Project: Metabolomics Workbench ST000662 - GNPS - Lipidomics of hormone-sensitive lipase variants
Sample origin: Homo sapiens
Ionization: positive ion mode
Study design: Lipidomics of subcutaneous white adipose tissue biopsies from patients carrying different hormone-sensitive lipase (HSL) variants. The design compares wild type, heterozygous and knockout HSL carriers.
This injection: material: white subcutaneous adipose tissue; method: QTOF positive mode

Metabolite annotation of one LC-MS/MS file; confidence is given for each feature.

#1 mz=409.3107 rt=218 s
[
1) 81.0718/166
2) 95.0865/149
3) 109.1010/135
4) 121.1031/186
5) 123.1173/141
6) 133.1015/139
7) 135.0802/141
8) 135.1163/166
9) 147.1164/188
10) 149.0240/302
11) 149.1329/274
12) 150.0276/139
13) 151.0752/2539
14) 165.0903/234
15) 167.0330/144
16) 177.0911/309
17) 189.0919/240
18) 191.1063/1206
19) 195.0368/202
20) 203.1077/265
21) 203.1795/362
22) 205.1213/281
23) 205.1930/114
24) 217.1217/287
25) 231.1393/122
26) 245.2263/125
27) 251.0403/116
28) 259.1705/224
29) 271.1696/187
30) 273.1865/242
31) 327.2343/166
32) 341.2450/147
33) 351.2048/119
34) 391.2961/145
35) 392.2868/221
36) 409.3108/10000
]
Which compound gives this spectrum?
Ion formula probably C28H41O2+. Likely class: Prenol lipids. (p = 0.80).
Assigned peaks: 95.0865 C7H11+; 109.1010 C8H13+; 123.1173 C9H15+; 133.1015 C10H13+; 135.0802 C9H11O+; 135.1163 C10H15+; 147.1164 C11H15+; 149.1329 C11H17+; 151.0752 C9H11O2+; 177.0911 C11H13O2+; 189.0919 C12H13O2+; 191.1063 C12H15O2+; 203.1077 C13H15O2+; 203.1795 C15H23+; 217.1217 C14H17O2+; 231.1393 C15H19O2+; 245.2263 C18H29+; 259.1705 C17H23O2+; 271.1696 C18H23O2+; 273.1865 C18H25O2+; 327.2343 C22H31O2+; 409.3108 C28H41O2+ (precursor)

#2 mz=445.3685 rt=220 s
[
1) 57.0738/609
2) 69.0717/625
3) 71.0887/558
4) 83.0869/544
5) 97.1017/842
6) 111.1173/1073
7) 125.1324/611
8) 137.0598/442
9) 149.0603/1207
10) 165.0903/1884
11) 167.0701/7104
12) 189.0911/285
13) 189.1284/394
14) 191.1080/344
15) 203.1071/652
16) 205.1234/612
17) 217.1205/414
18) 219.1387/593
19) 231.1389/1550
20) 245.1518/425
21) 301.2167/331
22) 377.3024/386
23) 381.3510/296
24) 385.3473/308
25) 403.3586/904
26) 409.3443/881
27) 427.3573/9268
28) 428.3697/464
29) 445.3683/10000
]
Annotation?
Ion formula probably C29H49O3+. Another ion of the same compound would help confirm this. (p = 0.73).
Assigned peaks: 97.1017 C7H13+; 111.1173 C8H15+; 125.1324 C9H17+; 137.0598 C8H9O2+; 149.0603 C9H9O2+; 167.0701 C9H11O3+; 189.1284 C13H17O+; 203.1071 C13H15O2+; 205.1234 C13H17O2+; 219.1387 C14H19O2+; 231.1389 C15H19O2+; 403.3586 C27H47O2+; 427.3573 C29H47O2+; 445.3683 C29H49O3+ (precursor)

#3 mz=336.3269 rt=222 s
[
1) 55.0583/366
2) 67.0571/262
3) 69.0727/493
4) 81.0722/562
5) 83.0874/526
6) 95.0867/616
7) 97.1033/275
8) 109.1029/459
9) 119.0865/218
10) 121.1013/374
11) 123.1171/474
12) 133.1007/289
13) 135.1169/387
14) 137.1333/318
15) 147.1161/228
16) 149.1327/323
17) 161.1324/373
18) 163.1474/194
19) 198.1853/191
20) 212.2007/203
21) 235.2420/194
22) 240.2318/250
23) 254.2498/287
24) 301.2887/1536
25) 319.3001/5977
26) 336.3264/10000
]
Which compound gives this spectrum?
Ion formula C22H42NO+; adduct and structure open. (p = 0.99).
Assigned peaks: 95.0867 C7H11+; 121.1013 C9H13+; 123.1171 C9H15+; 133.1007 C10H13+; 135.1169 C10H15+; 137.1333 C10H17+; 149.1327 C11H17+; 161.1324 C12H17+; 240.2318 C15H30NO+; 254.2498 C16H32NO+; 301.2887 C22H37+; 319.3001 C22H39O+; 336.3264 C22H42NO+ (precursor)

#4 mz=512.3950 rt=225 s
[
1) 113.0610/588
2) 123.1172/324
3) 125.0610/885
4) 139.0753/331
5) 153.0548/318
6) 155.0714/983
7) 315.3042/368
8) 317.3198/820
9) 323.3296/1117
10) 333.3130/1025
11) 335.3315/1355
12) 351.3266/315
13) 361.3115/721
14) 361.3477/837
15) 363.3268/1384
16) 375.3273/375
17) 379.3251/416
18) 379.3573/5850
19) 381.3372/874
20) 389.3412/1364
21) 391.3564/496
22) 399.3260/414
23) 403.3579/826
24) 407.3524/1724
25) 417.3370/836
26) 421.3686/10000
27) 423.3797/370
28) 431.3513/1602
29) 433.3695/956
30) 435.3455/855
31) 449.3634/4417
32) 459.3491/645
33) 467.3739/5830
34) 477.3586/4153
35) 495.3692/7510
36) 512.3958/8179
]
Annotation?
C29H54NO6+; most likely C29H50O6 as [M+NH4]+. No structure assigned. (p = 0.88).
Assigned peaks: 113.0610 C6H9O2+; 125.0610 C7H9O2+; 155.0714 C8H11O3+; 317.3198 C23H41+; 335.3315 C23H43O+; 361.3115 C24H41O2+; 361.3477 C25H45O+; 363.3268 C24H43O2+; 379.3573 C25H47O2+; 381.3372 C24H45O3+; 389.3412 C26H45O2+; 391.3564 C26H47O2+; 399.3260 C27H43O2+; 403.3579 C27H47O2+; 407.3524 C26H47O3+; 417.3370 C27H45O3+; 421.3686 C27H49O3+; 431.3513 C28H47O3+; 433.3695 C28H49O3+; 435.3455 C27H47O4+; 449.3634 C28H49O4+; 459.3491 C29H47O4+; 467.3739 C28H51O5+; 477.3586 C29H49O5+; 495.3692 C29H51O6+; 512.3958 C29H54NO6+ (precursor)

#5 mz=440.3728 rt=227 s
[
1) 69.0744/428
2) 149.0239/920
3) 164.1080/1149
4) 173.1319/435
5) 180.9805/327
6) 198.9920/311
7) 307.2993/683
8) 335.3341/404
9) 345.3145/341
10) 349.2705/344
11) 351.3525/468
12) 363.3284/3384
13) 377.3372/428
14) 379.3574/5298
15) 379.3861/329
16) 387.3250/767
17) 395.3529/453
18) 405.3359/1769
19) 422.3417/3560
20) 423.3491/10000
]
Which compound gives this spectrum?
Ion formula probably C26H50NO4+. (p = 0.73).
Assigned peaks: 164.1080 C10H14NO+; 307.2993 C21H39O+; 363.3284 C24H43O2+; 379.3574 C25H47O2+; 387.3250 C26H43O2+; 395.3529 C25H47O3+; 405.3359 C26H45O3+; 422.3417 C26H46O4+•; 423.3491 C26H47O4+

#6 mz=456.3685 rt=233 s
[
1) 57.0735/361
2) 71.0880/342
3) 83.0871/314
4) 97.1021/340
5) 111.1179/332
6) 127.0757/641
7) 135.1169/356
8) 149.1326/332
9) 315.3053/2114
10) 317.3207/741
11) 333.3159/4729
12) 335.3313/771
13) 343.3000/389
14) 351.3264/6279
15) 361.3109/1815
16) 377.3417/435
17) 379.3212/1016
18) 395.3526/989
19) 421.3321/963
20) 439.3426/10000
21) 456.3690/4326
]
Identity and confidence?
C26H50NO5+; most likely C26H46O5 as [M+NH4]+. No structure assigned. Likely class: Fatty Acyls. (p = 0.99).
Structure candidates for C26H46O5 [M+NH4]+, most likely first: CCCCCCCCCCCCCCCCCC=C1CC(CO)(COC(C)=O)OC1=O: 0.46; not listed: 0.54
Assigned peaks: 127.0757 C7H11O2+; 315.3053 C23H39+; 317.3207 C23H41+; 333.3159 C23H41O+; 335.3313 C23H43O+; 351.3264 C23H43O2+; 361.3109 C24H41O2+; 377.3417 C25H45O2+; 379.3212 C24H43O3+; 395.3526 C25H47O3+; 421.3321 C26H45O4+; 439.3426 C26H47O5+; 456.3690 C26H50NO5+ (precursor)

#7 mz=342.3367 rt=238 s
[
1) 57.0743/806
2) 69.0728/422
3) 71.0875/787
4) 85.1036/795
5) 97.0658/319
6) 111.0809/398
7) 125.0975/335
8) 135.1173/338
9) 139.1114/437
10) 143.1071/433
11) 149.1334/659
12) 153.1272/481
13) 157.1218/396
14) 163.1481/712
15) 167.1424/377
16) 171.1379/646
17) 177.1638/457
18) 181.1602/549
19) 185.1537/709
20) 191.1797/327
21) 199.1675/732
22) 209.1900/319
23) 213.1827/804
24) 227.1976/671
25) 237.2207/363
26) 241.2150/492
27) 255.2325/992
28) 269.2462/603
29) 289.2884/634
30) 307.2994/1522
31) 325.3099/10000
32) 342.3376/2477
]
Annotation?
Ion formula C21H44NO2+; adduct and structure open. (p = 0.99).
Structure candidates for C21H40O2 [M+NH4]+, most likely first: 10-[(1R,2S)-2-octylcyclopropyl]decanoic acid, CCCCCCCCC1CC1CCCCCCCCCC(=O)O: 0.10; not listed: 0.90
Assigned peaks: 139.1114 C9H15O+; 143.1071 C8H15O2+; 149.1334 C11H17+; 153.1272 C10H17O+; 163.1481 C12H19+; 171.1379 C10H19O2+; 177.1638 C13H21+; 181.1602 C12H21O+; 185.1537 C11H21O2+; 255.2325 C16H31O2+; 289.2884 C21H37+; 307.2994 C21H39O+; 325.3099 C21H41O2+; 342.3376 C21H44NO2+ (precursor)

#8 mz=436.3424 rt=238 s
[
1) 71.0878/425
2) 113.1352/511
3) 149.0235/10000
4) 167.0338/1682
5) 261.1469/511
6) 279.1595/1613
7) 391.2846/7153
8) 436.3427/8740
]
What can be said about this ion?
C26H46NO4+; most likely C26H42O4 as [M+NH4]+. No structure assigned. Likely class: Benzene and substituted derivatives. (p = 0.94).
Assigned peaks: 149.0235 C8H5O3+; 167.0338 C8H7O4+; 279.1595 C16H23O4+; 391.2846 C24H39O4+; 436.3427 C26H46NO4+ (precursor)

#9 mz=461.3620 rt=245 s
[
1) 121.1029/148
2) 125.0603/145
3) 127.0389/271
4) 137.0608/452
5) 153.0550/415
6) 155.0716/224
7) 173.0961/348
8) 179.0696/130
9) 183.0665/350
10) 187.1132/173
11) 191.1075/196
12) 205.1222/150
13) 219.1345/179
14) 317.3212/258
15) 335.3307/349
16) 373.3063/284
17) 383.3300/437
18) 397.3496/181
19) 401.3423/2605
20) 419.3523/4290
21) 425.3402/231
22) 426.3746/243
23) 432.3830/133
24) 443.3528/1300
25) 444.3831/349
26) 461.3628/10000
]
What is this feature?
Ion formula C29H49O4+; adduct and structure open. (p = 0.97).
Assigned peaks: 127.0389 C6H7O3+; 137.0608 C8H9O2+; 153.0550 C8H9O3+; 155.0716 C8H11O3+; 173.0961 C12H13O+; 183.0665 C9H11O4+; 187.1132 C13H15O+; 191.1075 C12H15O2+; 317.3212 C23H41+; 335.3307 C23H43O+; 383.3300 C27H43O+; 397.3496 C28H45O+; 401.3423 C27H45O2+; 419.3523 C27H47O3+; 425.3402 C29H45O2+; 443.3528 C29H47O3+; 461.3628 C29H49O4+ (precursor)

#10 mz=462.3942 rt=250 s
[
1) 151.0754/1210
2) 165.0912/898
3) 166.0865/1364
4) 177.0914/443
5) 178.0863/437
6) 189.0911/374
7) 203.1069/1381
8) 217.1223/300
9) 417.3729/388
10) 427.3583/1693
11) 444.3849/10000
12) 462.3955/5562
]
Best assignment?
Ion formula probably C29H52NO3+. (p = 0.67).
Assigned peaks: 151.0754 C9H11O2+; 165.0912 C10H13O2+; 166.0865 C9H12NO2+; 177.0914 C11H13O2+; 178.0863 C10H12NO2+; 203.1069 C13H15O2+; 427.3583 C29H47O2+; 444.3849 C29H50NO2+; 462.3955 C29H52NO3+ (precursor)

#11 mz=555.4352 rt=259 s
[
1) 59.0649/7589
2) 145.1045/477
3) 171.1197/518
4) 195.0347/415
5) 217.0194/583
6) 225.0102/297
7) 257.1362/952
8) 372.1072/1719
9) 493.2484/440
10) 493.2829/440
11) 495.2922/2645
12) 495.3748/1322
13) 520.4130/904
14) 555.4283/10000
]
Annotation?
Not annotated.

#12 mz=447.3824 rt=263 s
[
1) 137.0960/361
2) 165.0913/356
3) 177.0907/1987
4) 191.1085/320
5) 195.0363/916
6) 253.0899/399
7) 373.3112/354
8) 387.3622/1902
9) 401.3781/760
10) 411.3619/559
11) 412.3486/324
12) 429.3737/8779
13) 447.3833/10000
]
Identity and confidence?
C29H51O3+; most likely C29H50O3 as [M+H]+. No structure assigned. (p = 0.88).
Structure candidates for C29H50O3 [M+H]+, most likely first: Tocopherylquinone, CC1=C(C)C(=O)C(CCC(C)(O)CCCC(C)CCCC(C)CCCC(C)C)=C(C)C1=O: 0.30; CC1=C(C)C(=O)C2(CCC(C)CCCC(C)CCCC(C)CCCC(C)C)OC2(C)C1=O: 0.14; CC1=C(C)C2(O)OC(C)(CCCC(C)CCCC(C)CCCC(C)C)CCC2=C(C)C1=O: 0.11; CC1=C(C)C2=C(CCC(C)(CCCC(C)CCCC(C)CCCC(C)C)O2)C(C)(O)C1=O: 0.10; CCCCCCCCCCCCCCCCC1(C)CCC2=C(C)C(=O)C(C)=C(C)C2(O)O1: 0.09; not listed: 0.26
Assigned peaks: 137.0960 C9H13O+; 165.0913 C10H13O2+; 177.0907 C11H13O2+; 373.3112 C25H41O2+; 387.3622 C27H47O+; 401.3781 C28H49O+; 411.3619 C29H47O+; 429.3737 C29H49O2+; 447.3833 C29H51O3+ (precursor)

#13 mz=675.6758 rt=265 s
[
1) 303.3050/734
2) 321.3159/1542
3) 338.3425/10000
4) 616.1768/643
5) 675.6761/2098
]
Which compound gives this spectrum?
Ion formula C44H87N2O2+; adduct and structure open. Likely class: Fatty Acyls. (p = 0.98).
Assigned peaks: 303.3050 C22H39+; 321.3159 C22H41O+; 338.3425 C22H44NO+; 675.6761 C44H87N2O2+ (precursor)

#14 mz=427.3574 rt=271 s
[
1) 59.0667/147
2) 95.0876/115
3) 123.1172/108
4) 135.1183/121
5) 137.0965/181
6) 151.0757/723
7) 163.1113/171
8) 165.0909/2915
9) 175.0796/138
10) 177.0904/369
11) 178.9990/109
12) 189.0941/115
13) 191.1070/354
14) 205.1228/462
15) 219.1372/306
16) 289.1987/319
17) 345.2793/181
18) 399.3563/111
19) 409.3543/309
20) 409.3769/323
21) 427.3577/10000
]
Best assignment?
Ion formula C29H47O2+; adduct and structure open. Likely class: Prenol lipids. (p = 0.96).
Structure candidates for C29H46O2 [M+H]+, most likely first: CC(C)=CCCC(C)=CCCC(C)CCCC1(C)CCc2c(C)c(O)c(C)c(C)c2O1: 0.29; CCCCCC=CCC=CCCCCCCCC1(C)CCc2cc(O)c(C)c(C)c2O1: 0.05; C=CC(C(C)CCC=C(C)CCCC(C)C)C1(C)CCc2c(C)c(O)c(C)c(C)c2O1: 0.03; not listed: 0.63
Assigned peaks: 137.0965 C9H13O+; 151.0757 C9H11O2+; 163.1113 C11H15O+; 165.0909 C10H13O2+; 191.1070 C12H15O2+; 205.1228 C13H17O2+; 345.2793 C23H37O2+; 427.3577 C29H47O2+ (precursor)

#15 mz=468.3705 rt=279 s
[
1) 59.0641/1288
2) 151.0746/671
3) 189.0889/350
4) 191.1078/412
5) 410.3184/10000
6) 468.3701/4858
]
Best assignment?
Not annotated.

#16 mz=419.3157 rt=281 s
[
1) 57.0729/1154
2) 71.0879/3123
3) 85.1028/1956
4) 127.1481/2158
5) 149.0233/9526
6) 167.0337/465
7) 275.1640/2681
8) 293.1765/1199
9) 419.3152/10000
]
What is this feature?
Ion formula C26H43O4+; adduct and structure open. Likely class: Benzene and substituted derivatives. (p = 0.99).
Assigned peaks: 127.1481 C9H19+; 149.0233 C8H5O3+; 167.0337 C8H7O4+; 275.1640 C17H23O3+; 293.1765 C17H25O4+; 419.3152 C26H43O4+ (precursor)

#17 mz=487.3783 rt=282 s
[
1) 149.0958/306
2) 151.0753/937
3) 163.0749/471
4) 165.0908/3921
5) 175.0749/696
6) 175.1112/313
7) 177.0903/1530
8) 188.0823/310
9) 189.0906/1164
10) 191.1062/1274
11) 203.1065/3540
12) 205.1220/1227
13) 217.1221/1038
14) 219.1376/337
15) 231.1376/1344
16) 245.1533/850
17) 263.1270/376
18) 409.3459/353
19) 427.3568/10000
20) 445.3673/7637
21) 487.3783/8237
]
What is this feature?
Ion formula C31H51O4+; adduct and structure open. Likely class: Prenol lipids. (p = 1.00).
Assigned peaks: 151.0753 C9H11O2+; 163.0749 C10H11O2+; 165.0908 C10H13O2+; 175.0749 C11H11O2+; 189.0906 C12H13O2+; 191.1062 C12H15O2+; 203.1065 C13H15O2+; 205.1220 C13H17O2+; 217.1221 C14H17O2+; 231.1376 C15H19O2+; 245.1533 C16H21O2+; 427.3568 C29H47O2+; 445.3673 C29H49O3+; 487.3783 C31H51O4+ (precursor)

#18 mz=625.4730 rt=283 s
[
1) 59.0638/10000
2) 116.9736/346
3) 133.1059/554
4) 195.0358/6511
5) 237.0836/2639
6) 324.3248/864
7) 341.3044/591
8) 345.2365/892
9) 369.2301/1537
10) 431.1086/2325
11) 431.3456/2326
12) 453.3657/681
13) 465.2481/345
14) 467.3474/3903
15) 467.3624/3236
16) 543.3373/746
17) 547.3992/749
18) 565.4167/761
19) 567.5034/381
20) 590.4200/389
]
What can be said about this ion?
No annotation.
